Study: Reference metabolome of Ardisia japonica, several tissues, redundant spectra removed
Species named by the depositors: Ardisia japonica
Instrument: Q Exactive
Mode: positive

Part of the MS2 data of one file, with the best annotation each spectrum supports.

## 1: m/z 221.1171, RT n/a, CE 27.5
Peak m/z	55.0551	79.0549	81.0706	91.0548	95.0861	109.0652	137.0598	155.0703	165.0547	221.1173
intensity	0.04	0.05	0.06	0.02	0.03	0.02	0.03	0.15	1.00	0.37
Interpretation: Ion formula C13H17O3+; adduct and structure open. Estimated probability 0.98.
Peaks:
221.1173 C13H17O3+ precursor
165.0547 C9H9O3+
155.0703 C8H11O3+
81.0706 C6H9+
79.0549 C6H7+
Possible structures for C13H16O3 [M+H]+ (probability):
1-(3,5-dimethoxyphenyl)-3-methylbut-2-en-1-one, COc1cc(OC)cc(C(=O)C=C(C)C)c1, p=31%
1-(3,5-dimethoxyphenyl)pent-4-en-1-one, C=CCCC(=O)c1cc(OC)cc(OC)c1, p=3%
(3,5-dimethoxyphenyl)-(1-methylcyclopropyl)methanone, COc1cc(OC)cc(C(=O)C2(C)CC2)c1, p=3%
none of these, p=63%

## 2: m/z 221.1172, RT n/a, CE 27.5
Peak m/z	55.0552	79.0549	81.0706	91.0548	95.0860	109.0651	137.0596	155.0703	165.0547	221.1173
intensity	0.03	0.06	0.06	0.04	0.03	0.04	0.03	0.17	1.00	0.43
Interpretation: Ion C13H17O3+, likely [M+H]+ of C13H16O3; structure open. Estimated probability 0.74.
Peaks:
221.1173 C13H17O3+ precursor
165.0547 C9H9O3+
155.0703 C8H11O3+
91.0548 C7H7+
81.0706 C6H9+
79.0549 C6H7+
Possible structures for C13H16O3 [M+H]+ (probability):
(3,4-dimethoxyphenyl)-(1-methylcyclopropyl)methanone, COc1ccc(C(=O)C2(C)CC2)cc1OC, p=4%
2-cyclopropyl-1-(3,4-dimethoxyphenyl)ethanone, COc1ccc(C(=O)CC2CC2)cc1OC, p=4%
1-(3,4-dimethoxyphenyl)-3-methylbut-3-en-1-one, C=C(C)CC(=O)c1ccc(OC)c(OC)c1, p=3%
none of these, p=89%

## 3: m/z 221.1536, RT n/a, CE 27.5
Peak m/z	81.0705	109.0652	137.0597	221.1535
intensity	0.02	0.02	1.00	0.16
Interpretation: Ion C14H21O2+, likely [M+H]+ of C14H20O2; structure open. Estimated probability 0.93.
Peaks:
221.1535 C14H21O2+ precursor
137.0597 C8H9O2+
